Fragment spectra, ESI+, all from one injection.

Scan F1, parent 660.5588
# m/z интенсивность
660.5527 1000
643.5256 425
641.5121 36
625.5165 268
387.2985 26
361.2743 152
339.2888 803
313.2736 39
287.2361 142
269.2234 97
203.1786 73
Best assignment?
[M+NH4]+ of DG 18:1_20:4, C41H70O5 (rule-based lipid annotation). Observed at 7.7 min.

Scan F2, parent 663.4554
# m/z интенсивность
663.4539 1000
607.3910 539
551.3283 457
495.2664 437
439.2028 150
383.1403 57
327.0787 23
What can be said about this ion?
Neutral formula C42H63O4P ([M+H]+); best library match Tris(2,4-di-tert-butylphenyl)phosphate, SMILES CC(C)(C)c1ccc(OP(=O)(Oc2ccc(C(C)(C)C)cc2C(C)(C)C)Oc2ccc(C(C)(C)C)cc2C(C)(C)C)c(C(C)(C)C)c1. Stereochemistry is not determined. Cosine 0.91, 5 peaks. Observed at 7.7 min.

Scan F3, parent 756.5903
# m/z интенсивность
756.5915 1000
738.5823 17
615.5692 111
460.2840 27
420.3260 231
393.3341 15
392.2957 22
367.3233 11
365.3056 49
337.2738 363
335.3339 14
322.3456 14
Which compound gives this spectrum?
Likely formula C43H82NO7P ([M+H]+, ion C43H83NO7P+). Class: Glycerophospholipids. Estimated probability 0.99. Observed at 7.8 min.

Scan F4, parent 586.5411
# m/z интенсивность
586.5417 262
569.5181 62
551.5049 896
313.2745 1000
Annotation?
DG 16:0_16:0, C35H68O5, [M+NH4]+; diacylglycerol by its class-specific fragments. Observed at 7.9 min.

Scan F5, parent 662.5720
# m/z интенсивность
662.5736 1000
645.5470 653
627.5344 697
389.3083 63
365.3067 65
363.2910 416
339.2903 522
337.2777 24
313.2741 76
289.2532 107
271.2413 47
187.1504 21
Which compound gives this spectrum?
DG 18:1_20:3, C41H72O5, [M+NH4]+; diacylglycerol by its class-specific fragments. Chain lengths come from the fragments; sn-positions and double-bond positions are open. Observed at 7.9 min.

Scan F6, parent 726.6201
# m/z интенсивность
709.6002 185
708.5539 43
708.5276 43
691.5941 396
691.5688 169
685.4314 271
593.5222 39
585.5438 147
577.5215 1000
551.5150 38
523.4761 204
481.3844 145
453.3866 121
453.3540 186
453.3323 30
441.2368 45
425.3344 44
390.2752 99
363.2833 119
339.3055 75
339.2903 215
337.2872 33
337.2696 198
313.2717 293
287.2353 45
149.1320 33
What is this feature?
Unknown. Observed at 8.0 min.

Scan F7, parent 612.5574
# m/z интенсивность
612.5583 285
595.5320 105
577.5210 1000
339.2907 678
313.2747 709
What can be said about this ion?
Lipid: DG 16:0_18:1 (C37H70O5, [M+NH4]+). Observed at 8.0 min.

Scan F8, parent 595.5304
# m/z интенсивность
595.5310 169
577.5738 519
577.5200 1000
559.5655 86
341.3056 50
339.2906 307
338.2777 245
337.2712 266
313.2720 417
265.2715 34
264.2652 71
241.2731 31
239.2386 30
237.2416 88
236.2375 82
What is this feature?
Likely formula C37H70O5 ([M+H]+, ion C37H71O5+). Estimated probability 0.98. Observed at 8.0 min.

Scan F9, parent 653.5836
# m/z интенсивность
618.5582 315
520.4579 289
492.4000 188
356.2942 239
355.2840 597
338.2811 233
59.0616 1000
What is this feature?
Not annotated. Observed at 8.0 min.

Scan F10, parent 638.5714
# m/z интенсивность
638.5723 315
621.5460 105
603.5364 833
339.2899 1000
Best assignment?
Fragments are those of a diacylglycerol. Mass fits DG 18:1_18:1, C39H72O5, as [M+NH4]+. Observed at 8.1 min.

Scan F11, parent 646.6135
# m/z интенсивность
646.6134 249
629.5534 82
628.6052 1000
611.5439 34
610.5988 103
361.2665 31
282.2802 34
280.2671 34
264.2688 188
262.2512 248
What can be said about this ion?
Likely formula C42H79NO3 ([M+H]+, ion C42H80NO3+). Estimated probability 0.99. Observed at 8.1 min.

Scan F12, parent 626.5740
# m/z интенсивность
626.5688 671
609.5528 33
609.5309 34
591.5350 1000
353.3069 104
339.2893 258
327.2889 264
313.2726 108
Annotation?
Level 3: DG 35:1 | C38H72O5 | [M+NH4]+. Observed at 8.2 min.

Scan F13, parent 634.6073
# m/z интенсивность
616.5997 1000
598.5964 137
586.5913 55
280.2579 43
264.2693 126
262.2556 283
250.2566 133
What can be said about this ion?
No annotation. Observed at 8.3 min.

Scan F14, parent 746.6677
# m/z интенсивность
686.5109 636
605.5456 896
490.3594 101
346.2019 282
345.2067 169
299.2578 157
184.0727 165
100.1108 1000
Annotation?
Not annotated. Observed at 8.3 min.

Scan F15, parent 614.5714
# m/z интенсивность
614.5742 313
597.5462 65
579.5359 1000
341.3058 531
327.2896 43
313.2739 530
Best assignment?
Level 3: DG 16:0_18:0 | C37H72O5 | [M+NH4]+. Observed at 8.4 min.

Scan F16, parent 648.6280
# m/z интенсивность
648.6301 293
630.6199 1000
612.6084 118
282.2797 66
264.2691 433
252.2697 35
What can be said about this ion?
[M+H]+ of Cer 18:1;O2/24:1, C42H81NO3 (rule-based lipid annotation). Double-bond positions are not determined. Observed at 8.5 min.

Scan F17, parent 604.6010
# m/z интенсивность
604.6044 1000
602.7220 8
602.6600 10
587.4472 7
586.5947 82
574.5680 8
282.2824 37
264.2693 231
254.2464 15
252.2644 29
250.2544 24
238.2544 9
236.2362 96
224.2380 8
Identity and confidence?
The ion is C40H78NO2+. Class: Sphingolipids. Estimated probability 0.99. Observed at 8.5 min.

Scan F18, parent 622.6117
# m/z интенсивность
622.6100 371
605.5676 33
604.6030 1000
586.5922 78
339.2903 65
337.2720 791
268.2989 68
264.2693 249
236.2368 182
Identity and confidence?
Likely formula C40H79NO3 ([M+H]+, ion C40H80NO3+). Estimated probability 0.91. Observed at 8.5 min.

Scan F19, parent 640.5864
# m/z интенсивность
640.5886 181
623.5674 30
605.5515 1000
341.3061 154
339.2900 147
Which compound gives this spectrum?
Likely formula C39H74O5 ([M+NH4]+, ion C39H78NO5+). Estimated probability 1.00. Observed at 8.5 min.

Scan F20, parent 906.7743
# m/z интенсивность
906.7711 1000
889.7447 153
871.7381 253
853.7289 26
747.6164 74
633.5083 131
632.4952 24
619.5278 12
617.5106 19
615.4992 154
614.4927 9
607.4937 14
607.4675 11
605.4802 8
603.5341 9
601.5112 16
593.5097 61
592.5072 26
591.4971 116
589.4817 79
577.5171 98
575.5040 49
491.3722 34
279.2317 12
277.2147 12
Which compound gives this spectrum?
Best ion formula, uncertain: C55H104NO8+. Observed at 8.6 min.

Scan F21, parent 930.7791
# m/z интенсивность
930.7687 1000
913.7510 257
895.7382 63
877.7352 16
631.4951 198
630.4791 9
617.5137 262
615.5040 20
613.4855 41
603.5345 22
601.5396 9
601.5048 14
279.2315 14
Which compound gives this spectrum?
Best ion formula, uncertain: C57H104NO8+. Observed at 8.6 min.

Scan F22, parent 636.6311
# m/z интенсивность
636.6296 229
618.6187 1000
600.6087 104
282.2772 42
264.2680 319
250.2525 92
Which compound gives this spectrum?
Lipid: Cer 18:1;O2/23:0 (C41H81NO3, [M+H]+). Double-bond positions are not determined. Observed at 8.7 min.

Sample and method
Source: Homo sapiens
Material: plasma
Study: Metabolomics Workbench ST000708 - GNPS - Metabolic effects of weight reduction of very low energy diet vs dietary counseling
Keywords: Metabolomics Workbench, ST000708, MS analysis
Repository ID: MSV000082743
